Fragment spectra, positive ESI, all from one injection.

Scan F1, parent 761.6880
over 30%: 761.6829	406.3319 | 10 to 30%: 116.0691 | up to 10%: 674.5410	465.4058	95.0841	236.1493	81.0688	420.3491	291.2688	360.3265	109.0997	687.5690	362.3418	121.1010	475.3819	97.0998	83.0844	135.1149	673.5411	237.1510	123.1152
No confident match or formula. Elutes at 13.3 min.

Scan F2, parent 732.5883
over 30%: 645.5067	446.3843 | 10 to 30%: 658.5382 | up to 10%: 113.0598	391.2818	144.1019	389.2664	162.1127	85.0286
No confident match or formula. Elutes at 13.3 min.

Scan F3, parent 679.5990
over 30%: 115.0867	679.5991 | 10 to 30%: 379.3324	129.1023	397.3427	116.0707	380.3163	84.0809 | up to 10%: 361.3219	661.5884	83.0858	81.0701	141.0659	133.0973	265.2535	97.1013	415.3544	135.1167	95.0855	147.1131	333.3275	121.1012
Likely formula C41H78N2O5 ([M+H]+, ion C41H79N2O5+). Class: Carboxylic acids and derivatives. Elutes at 13.3 min.
Assigned peaks: m/z 84.0809 C5H10N+; m/z 115.0867 C5H11N2O+; m/z 116.0707 C5H10NO2+; m/z 129.1023 C6H13N2O+; m/z 361.3219 C23H41N2O+; m/z 379.3324 C23H43N2O2+; m/z 380.3163 C23H42NO3+; m/z 397.3427 C23H45N2O3+; m/z 679.5991 C41H79N2O5+ (precursor)
Chance of each structure for C41H78N2O5 [M+H]+: CCCCCCCCC=CCCCCCCCC(=O)OC(CCCCCCCCCCCCCCC)CC(=O)NC(CCCN)C(=O)O (in silico) 0.10; CCCCCCCCC=CCCCCCCCC(=O)OC(CCCCCCCCC)CCCCCCCC(=O)NC(CCCN)C(=O)O 0.10; something else 0.80

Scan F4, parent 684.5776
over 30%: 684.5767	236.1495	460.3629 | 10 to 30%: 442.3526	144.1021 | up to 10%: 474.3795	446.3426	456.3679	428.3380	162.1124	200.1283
Level 3: DGTS 30:0 | C40H77NO7 | [M+H]+. Elutes at 13.3 min.
Assigned peaks: m/z 144.1021 C7H14NO2+; m/z 162.1124 C7H16NO3+; m/z 236.1495 C10H22NO5+; m/z 428.3380 C24H46NO5+; m/z 442.3526 C25H48NO5+; m/z 456.3679 C26H50NO5+; m/z 460.3629 C25H50NO6+; m/z 474.3795 C26H52NO6+; m/z 684.5767 C40H78NO7+ (precursor)

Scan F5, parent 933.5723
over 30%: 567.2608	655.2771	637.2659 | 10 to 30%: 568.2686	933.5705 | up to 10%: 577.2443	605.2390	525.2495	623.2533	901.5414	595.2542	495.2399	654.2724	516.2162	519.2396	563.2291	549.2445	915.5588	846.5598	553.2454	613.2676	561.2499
Unassigned. Elutes at 13.4 min.

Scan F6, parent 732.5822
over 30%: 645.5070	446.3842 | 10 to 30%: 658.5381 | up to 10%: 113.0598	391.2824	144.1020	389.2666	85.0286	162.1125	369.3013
Formula only (level 4): C44H77NO7, [M+H]+. Elutes at 13.3 min.
Assigned peaks: m/z 113.0598 C6H9O2+; m/z 144.1020 C7H14NO2+; m/z 446.3842 C25H52NO5+; m/z 645.5070 C40H69O6+; m/z 658.5381 C41H72NO5+

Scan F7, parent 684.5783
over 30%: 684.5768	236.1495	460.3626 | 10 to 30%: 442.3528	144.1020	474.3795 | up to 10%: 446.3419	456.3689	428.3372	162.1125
DGTS or DGTA betaine lipid; DGTS 30:0; C40H77NO7; [M+H]+. Elutes at 13.4 min.
Assigned peaks: m/z 144.1020 C7H14NO2+; m/z 162.1125 C7H16NO3+; m/z 236.1495 C10H22NO5+; m/z 428.3372 C24H46NO5+; m/z 442.3528 C25H48NO5+; m/z 456.3689 C26H50NO5+; m/z 460.3626 C25H50NO6+; m/z 474.3795 C26H52NO6+; m/z 684.5768 C40H78NO7+ (precursor)

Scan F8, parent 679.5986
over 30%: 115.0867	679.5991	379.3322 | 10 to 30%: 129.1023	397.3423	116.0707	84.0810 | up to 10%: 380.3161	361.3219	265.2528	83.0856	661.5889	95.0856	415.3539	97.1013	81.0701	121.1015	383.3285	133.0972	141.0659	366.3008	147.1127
Likely formula C41H78N2O5 ([M+H]+, ion C41H79N2O5+). Class: Carboxylic acids and derivatives. Elutes at 13.4 min.
Assigned peaks: m/z 83.0856 C6H11+; m/z 84.0810 C5H10N+; m/z 115.0867 C5H11N2O+; m/z 116.0707 C5H10NO2+; m/z 129.1023 C6H13N2O+; m/z 265.2528 C18H33O+; m/z 361.3219 C23H41N2O+; m/z 379.3322 C23H43N2O2+; m/z 380.3161 C23H42NO3+; m/z 397.3423 C23H45N2O3+; m/z 679.5991 C41H79N2O5+ (precursor)
Chance of each structure for C41H78N2O5 [M+H]+: CCCCCCCCC=CCCCCCCCC(=O)OC(CCCCCCCCCCCCCCC)CC(=O)NC(CCCN)C(=O)O (in silico) 0.10; CCCCCCCCC=CCCCCCCCC(=O)OC(CCCCCCCCC)CCCCCCCC(=O)NC(CCCN)C(=O)O 0.10; something else 0.80

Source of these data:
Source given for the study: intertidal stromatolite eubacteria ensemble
MS platform: Q Exactive
Preparation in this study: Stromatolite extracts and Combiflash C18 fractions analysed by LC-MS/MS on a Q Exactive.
Run details: setting: intertidal pool; material: stromatolite; flag: 7
Project: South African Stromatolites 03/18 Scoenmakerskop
